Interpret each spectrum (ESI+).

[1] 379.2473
55.055 3 C4H7+
67.054 5 C5H7+
69.070 3 C5H9+
79.054 2 C6H7+
81.070 17 C6H9+
83.086 3 C6H11+
91.054 3 C7H7+
93.070 4 C7H9+
95.085 12 C7H11+
102.091 16
104.107 6
107.086 6 C8H11+
121.100 4 C9H13+
123.117 3 C9H15+
131.086 3 C10H11+
133.101 3 C10H13+
165.018 4 C8H5O4+
171.117 4 C13H15+
243.140 4
255.173 12
285.074 4
361.236 4 C22H33O4+ (H2O lost)
379.246 100 precursor
Call: Ion formula C22H35O5+; adduct and structure open. Estimated probability 0.91. Retention time: 4.6 min.

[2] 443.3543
69.070 10 C5H9+
81.070 17 C6H9+
93.070 11 C7H9+
95.085 28 C7H11+
97.065 8 C6H9O+
105.070 7 C8H9+
107.085 19 C8H11+
109.101 15 C8H13+
119.085 17 C9H11+
121.101 22 C9H13+
123.116 9 C9H15+
133.101 23 C10H13+
135.117 15 C10H15+
145.101 10 C11H13+
147.117 15 C11H15+
149.096 100 C10H13O+
149.133 12 C11H17+
150.100 11
151.075 18 C9H11O2+
159.117 12 C12H15+
161.133 15 C12H17+
163.148 7 C12H19+
173.132 12 C13H17+
175.112 9 C12H15O+
175.148 16 C13H19+
177.164 26 C13H21+
187.148 11 C14H19+
189.127 39 C13H17O+
189.164 16 C14H21+
201.163 9 C15H21+
203.143 9 C14H19O+
203.181 8 C15H23+
213.163 7 C16H21+
217.159 6 C15H21O+
425.345 12
443.350 18 precursor
Call: Ion formula C29H47O3+; adduct and structure open. Estimated probability 0.99. Retention time: 5.1 min.

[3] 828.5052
69.034 7 C4H5O+
81.034 5 C5H5O+
85.028 62 C4H5O2+
95.085 5 C7H11+
97.028 63 C5H5O2+
99.044 6 C5H7O2+
109.028 20 C6H5O2+
115.039 15 C5H7O3+
121.101 5 C9H13+
127.039 48 C6H7O3+
145.049 37 C6H9O4+
157.050 22 C7H9O4+
173.131 4 C13H17+
175.060 100 C7H11O5+
175.146 4
176.063 4
177.164 5 C13H21+
187.060 9 C8H11O5+
187.148 5 C14H19+
205.071 62 C8H13O6+
338.920 4
421.343 5
439.356 21 C30H47O2+
457.366 7 C30H49O3+
Call: Likely formula C43H70O14 ([M+NH4]+, ion C43H74NO14+). Estimated probability 0.92. Retention time: 4.4 min.

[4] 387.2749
67.055 24 C5H7+
69.070 10 C5H9+
71.086 17 C5H11+
79.054 9 C6H7+
81.070 19 C6H9+
83.086 13 C6H11+
88.076 20
93.070 31 C7H9+
95.085 18 C7H11+
97.101 15 C7H13+
99.080 24 C6H11O+
105.070 10 C8H9+
107.085 20 C8H11+
109.101 21 C8H13+
118.086 18
119.085 11 C9H11+
121.101 15 C9H13+
125.096 14 C8H13O+
133.101 14 C10H13+
135.117 18 C10H15+
141.127 13 C9H17O+
145.101 9 C11H13+
147.117 11 C11H15+
151.112 20 C10H15O+
159.117 10 C12H15+
161.133 11 C12H17+
163.112 16 C11H15O+
165.128 14 C11H17O+
169.122 10 C10H17O2+
189.111 12 C9H17O4+
259.205 10 C18H27O+
277.216 92 C18H29O2+
278.219 20
295.226 100 C18H31O3+ (C3H8O3 lost)
296.230 27
369.280 12
Call: Likely formula C21H38O6 ([M+H]+, ion C21H39O6+). Estimated probability 0.94. Retention time: 3.9 min.

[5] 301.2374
55.055 8 C4H7+
67.054 28 C5H7+
69.070 11 C5H9+
79.054 7 C6H7+
81.070 48 C6H9+
83.086 11 C6H11+
93.070 13 C7H9+
95.085 58 C7H11+
96.089 6
97.101 14 C7H13+
105.070 6 C8H9+
107.086 14 C8H11+
109.101 59 C8H13+
119.086 9 C9H11+
121.101 25 C9H13+
123.117 28 C9H15+
125.096 10
131.085 5 C10H11+
133.101 15 C10H13+
135.117 15 C10H15+
137.096 6 C9H13O+
137.133 6 C10H17+
139.111 5
145.101 7 C11H13+
149.133 9 C11H17+
151.112 5 C10H15O+
159.117 10 C12H15+
205.195 9
215.180 19 C16H23+ (CH10O4 lost)
233.189 26 C16H25O+ (CH8O3 lost)
234.193 6
251.200 100 C16H27O2+ (CH6O2 lost)
252.204 23
261.184 7
269.211 26
270.215 5
Call: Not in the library, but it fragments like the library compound (O=C(O)CCCCCCCCCCC(=O)CCCCC(=O)O) offset by -13.9793 = +H2 -O. Likely C17H32O4, observed as [M+H]+. Reads as a carbonyl reduced to CH2. The link is tentative. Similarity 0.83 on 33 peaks. Retention time: 4.8 min.

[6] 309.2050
67.055 8 C5H7+
69.070 7 C5H9+
71.086 4 C5H11+
81.070 11 C6H9+
83.086 7 C6H11+
93.070 6 C7H9+
95.086 8 C7H11+
107.085 7 C8H11+
109.101 11 C8H13+
121.101 5 C9H13+
123.044 100 C7H7O2+
124.047 9
133.101 5 C10H13+
135.117 6 C10H15+
137.060 7 C8H9O2+
147.080 4 C10H11O+
149.059 7 C9H9O2+
163.075 16 C10H11O2+
165.091 15 C10H13O2+
177.090 5 C11H13O2+
227.180 5 C17H23+ (CH6O4 lost)
249.184 7 C16H25O2+ (C2H4O2 lost)
273.184 9 C18H25O2+ (2 H2O lost)
277.179 60 C17H25O3+ (CH4O lost)
277.214 4
278.183 13
291.195 10 C18H27O3+ (H2O lost)
309.204 6 precursor
Call: Likely formula C18H28O4 ([M+H]+, ion C18H29O4+). Estimated probability 0.95. Retention time: 5.0 min.
Chance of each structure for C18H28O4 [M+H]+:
  0.16 COC(=O)CCCCCCCCCCc1cc(O)cc(O)c1 (in silico)
  0.84 something else

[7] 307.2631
55.055 14 C4H7+
57.034 9 C3H5O+
57.070 16 C4H9+
59.050 57 C3H7O+
67.055 24 C5H7+
69.070 39 C5H9+
73.065 27 C4H9O+
79.055 7 C6H7+
81.070 47 C6H9+
83.085 40 C6H11+
85.065 7 C5H9O+
93.070 41 C7H9+
95.085 60 C7H11+
97.065 14 C6H9O+
97.101 18 C7H13+
105.070 14 C8H9+
107.086 27 C8H11+
109.101 42 C8H13+
111.080 25 C7H11O+
119.085 15 C9H11+
121.101 35 C9H13+
123.080 9 C8H11O+
123.117 31 C9H15+
125.096 13 C8H13O+
133.101 16 C10H13+
135.117 8 C10H15+
137.133 15 C10H17+
147.117 8 C11H15+
149.132 26 C11H17+
151.075 100 C9H11O2+
151.148 6 C11H19+
159.117 7 C12H15+
163.076 8
191.107 7
271.168 7
289.179 21
Call: Ion formula C20H35O2+; adduct and structure open. Estimated probability 1.00. Retention time: 4.5 min.

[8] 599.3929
81.070 43 C6H9+
93.070 28 C7H9+
95.085 100 C7H11+
105.070 25 C8H9+
107.086 75 C8H11+
109.101 94 C8H13+
119.086 42 C9H11+
121.101 58 C9H13+
123.117 45 C9H15+
133.101 67 C10H13+
135.117 57 C10H15+
140.068 83
147.117 56 C11H15+
149.133 44 C11H17+
152.006 27
159.116 38 C12H15+
161.132 50 C12H17+
162.055 62
163.148 38 C12H19+
173.133 38 C13H17+
175.148 51 C13H19+
177.163 40 C13H21+
187.148 33 C14H19+
189.164 62 C14H21+
190.049 28
191.179 26 C14H23+
201.163 42 C15H21+
203.180 61 C15H23+
208.060 47
211.043 31
215.179 33 C16H23+
217.195 34 C16H25+
229.195 60 C17H25+
405.352 24 C30H45+
411.249 28
423.361 23 C30H47O+
Call: Ion formula C36H55O7+; adduct and structure open. Estimated probability 0.93. Retention time: 4.8 min.

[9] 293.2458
55.055 19 C4H7+
67.055 73 C5H7+
69.070 16 C5H9+
79.054 30 C6H7+
81.070 100 C6H9+
83.049 9 C5H7O+
83.086 15 C6H11+
91.054 16 C7H7+
93.070 31 C7H9+
95.085 93 C7H11+
97.065 9 C6H9O+
97.101 18 C7H13+
105.070 19 C8H9+
107.085 35 C8H11+
109.101 52 C8H13+
119.085 23 C9H11+
121.101 29 C9H13+
123.117 25 C9H15+
125.096 23 C8H13O+
131.085 12 C10H11+
133.101 24 C10H13+
135.117 15 C10H15+
137.132 11 C10H17+
145.101 10 C11H13+
147.117 25 C11H15+
149.096 33 C10H13O+
151.112 12 C10H15O+
159.117 9 C12H15+
161.132 15 C12H17+
165.127 10 C11H17O+
173.132 9
219.174 9 C15H23O+ (C4H10O lost)
243.211 13 C18H27+ (CH6O2 lost)
261.221 12 C18H29O+ (CH4O lost)
275.200 31
293.247 10 precursor
Call: Ion formula probably C19H33O2+. This ion alone may not settle the call. Estimated probability 0.80. Retention time: 5.1 min.

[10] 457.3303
81.070 37 C6H9+
93.070 25 C7H9+
95.085 85 C7H11+
105.070 25 C8H9+
107.085 47 C8H11+
109.101 39 C8H13+
119.085 61 C9H11+
121.101 48 C9H13+
133.101 49 C10H13+
135.117 30 C10H15+
145.101 49 C11H13+
147.117 54 C11H15+
149.132 33 C11H17+
159.117 44 C12H15+
161.132 52 C12H17+
163.148 42 C12H19+
171.117 31 C13H15+
173.132 61 C13H17+
175.148 56 C13H19+
185.132 33 C14H17+
187.148 100 C14H19+
189.164 55 C14H21+
191.143 20 C13H19O+
199.148 30 C15H19+
201.163 59 C15H21+
213.164 20 C16H21+
219.138 24 C14H19O2+
227.179 55
233.153 72 C15H21O2+
247.169 20
259.169 25
273.184 28
393.315 24 C28H41O+ (CH2O2 + H2O lost)
421.310 33 C29H41O2+ (2 H2O lost)
439.320 42 C29H43O3+ (H2O lost)
457.331 26 precursor
Call: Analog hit: Platanic acid | CC(=O)C1CCC2(C(=O)O)CCC3(C)C(CCC4C5(C)CCC(O)C(C)(C)C5CCC43C)C12 | [M+H]+ | delta -2.0157 | -H2. That gives C29H44O4 ([M+H]+). Most simply two fewer hydrogens (one more ring or double bond), position undetermined. Treat the relationship as a lead only. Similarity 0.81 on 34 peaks. Retention time: 4.3 min.

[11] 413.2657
67.055 1 C5H7+
69.070 1 C5H9+
71.086 1 C5H11+
81.070 5 C6H9+
83.086 2 C6H11+
93.070 4 C7H9+
95.085 7 C7H11+
97.101 2 C7H13+
99.080 1 C6H11O+
107.086 6 C8H11+
109.064 1 C7H9O+
109.101 5 C8H13+
119.086 4 C9H11+
121.101 5 C9H13+
123.080 1 C8H11O+
131.086 1 C10H11+
133.101 3 C10H13+
135.117 4 C10H15+
145.101 3 C11H13+
147.076 2
147.117 5 C11H15+
149.132 1 C11H17+
157.101 2 C12H13+
159.117 5 C12H15+
161.133 5 C12H17+
175.148 1 C13H19+
187.148 3 C14H19+
199.148 1 C15H19+
201.164 1 C15H21+
205.159 1 C14H21O+
213.164 4 C16H21+
337.252 7
355.263 20
373.270 6
395.295 3
413.267 100 precursor
Call: Ion formula C24H38NaO4+; adduct and structure open. Estimated probability 1.00. Retention time: 5.0 min.

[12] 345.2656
55.055 12 C4H7+
67.055 35 C5H7+
69.070 43 C5H9+
79.054 26 C6H7+
81.070 56 C6H9+
83.049 10 C5H7O+
83.086 19 C6H11+
91.926 9
93.070 39 C7H9+
95.085 76 C7H11+
97.101 41 C7H13+
99.081 8 C6H11O+
105.070 9 C8H9+
107.086 37 C8H11+
109.101 56 C8H13+
119.085 21 C9H11+
121.101 47 C9H13+
123.080 36 C8H11O+
123.117 11 C9H15+
125.096 42 C8H13O+
133.101 20 C10H13+
135.080 22 C9H11O+
135.117 58 C10H15+
137.096 10 C9H13O+
139.111 28 C9H15O+
145.100 9 C11H13+
147.116 9 C11H15+
149.132 11 C11H17+
153.128 30 C10H17O+
161.133 9 C12H17+
241.196 9 C18H25+
259.205 24 C18H27O+ (CH10O4 lost)
277.216 100 C18H29O2+ (CH8O3 lost)
278.219 23
295.226 59 C18H31O3+ (CH6O2 lost)
296.229 9
Call: Likely formula C19H36O5 ([M+H]+, ion C19H37O5+). Estimated probability 0.97. Retention time: 4.7 min.

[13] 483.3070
81.070 47 C6H9+
93.070 28 C7H9+
95.086 83 C7H11+
107.086 29 C8H11+
109.101 53 C8H13+
119.085 41 C9H11+
121.101 50 C9H13+
123.117 26 C9H15+
133.101 39 C10H13+
135.117 28 C10H15+
140.068 63
145.101 45 C11H13+
147.117 37 C11H15+
149.096 29 C10H13O+
149.132 15 C11H17+
157.101 30 C12H13+
159.117 100 C12H15+
161.096 17 C11H13O+
161.132 65 C12H17+
171.116 48 C13H15+
173.132 46 C13H17+
175.148 47 C13H19+
185.132 43
187.148 47 C14H19+
189.128 26 C13H17O+
199.148 31 C15H19+
201.164 33
203.144 45 C14H19O+
215.144 23 C15H19O+
217.159 28 C15H21O+
221.153 16
231.138 31 C15H19O2+
419.294 28
447.347 16
465.298 28 C30H41O4+ (H2O lost)
483.302 47
Call: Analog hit: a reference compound | CC1(C(=O)O)CCC2(C)CCC3(C)C(=C2C1)CC(=O)C1C2(C)CCC(=O)C(C)(C)C2CCC13C | [M+H]+ | delta +13.9793 | +O -H2. Likely C30H42O5, observed as [M+H]+. The scaffold is a hypothesis. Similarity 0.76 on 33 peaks. Retention time: 4.7 min.

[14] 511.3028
81.070 6 C6H9+
140.068 7
412.252 8
413.266 81
414.268 28
511.302 100 precursor
Call: Likely formula C29H44O6 ([M+Na]+, ion C29H44NaO6+). Estimated probability 0.93. Retention time: 4.0 min.

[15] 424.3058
81.070 7 C6H9+
93.070 6 C7H9+
95.085 11 C7H11+
105.070 7 C8H9+
107.086 6 C8H11+
109.101 6 C8H13+
119.085 6 C9H11+
121.101 7 C9H13+
123.080 5 C8H11O+
131.085 4 C10H11+
133.101 7 C10H13+
135.116 6 C10H15+
145.101 8 C11H13+
147.117 7 C11H15+
149.133 4 C11H17+
157.101 6
159.117 11 C12H15+
161.132 5 C12H17+
163.111 4 C11H15O+
171.117 5
173.132 5
175.112 7 C12H15O+
189.127 5 C13H17O+
199.148 5
211.148 5
335.237 20 C24H31O+ (H11NO4 lost)
336.239 7
353.247 51 C24H33O2+ (H9NO3 lost)
354.251 12
371.258 100 C24H35O3+ (2 H2O + NH3 lost)
372.261 31
389.269 41 C24H37O4+ (H2O + NH3 lost)
390.272 12
405.265 9
406.267 4
424.308 8 precursor
Call: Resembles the [M+NH4]+ spectrum of ChenoDeoxyCholic acid (CC(CCC(=O)O)C1CCC2C3C(O)CC4CC(O)CCC4(C)C3CCC12C, m/z 410.3265); the precursor differs by +O -H2. So [M+NH4]+ of C24H38O5. Treat the relationship as a lead only. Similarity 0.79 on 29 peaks. Retention time: 4.3 min.

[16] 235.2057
55.055 7 C4H7+
57.070 31 C4H9+
58.066 12
60.044 7
67.055 39 C5H7+
69.070 11 C5H9+
79.054 18 C6H7+
81.070 69 C6H9+
91.054 9 C7H7+
93.070 52 C7H9+
95.086 78 C7H11+
96.044 8
103.981 8
107.086 37 C8H11+
109.101 43 C8H13+
109.866 8
119.086 18 C9H11+
121.101 69 C9H13+
123.117 12 C9H15+
124.087 7
126.055 18
133.101 49 C10H13+
135.117 42 C10H15+
137.133 12 C10H17+ (C6H10O lost)
138.055 15
144.065 8
147.117 17 C11H15+ (C5H12O lost)
148.120 7
149.059 17
161.133 10 C12H17+ (C4H10O lost)
173.133 10 C13H17+ (C3H10O lost)
177.054 47
179.106 48
217.195 68 C16H25+ (H2O lost)
218.199 13
235.205 100 precursor
Call: Ion formula C16H27O+; adduct and structure open. Estimated probability 0.99. Retention time: 3.9 min.

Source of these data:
Organism: Mus musculus
Instrument: Q Exactive
Preparation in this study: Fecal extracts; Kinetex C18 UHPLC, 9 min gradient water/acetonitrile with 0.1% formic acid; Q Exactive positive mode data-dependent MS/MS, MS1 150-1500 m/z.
Strain: C57BL/6N
Material: feces
Method: C18 UHPLC, Q Exactive, positive mode
Project: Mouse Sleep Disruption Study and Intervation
Keywords: Sleep Disruption
Accession: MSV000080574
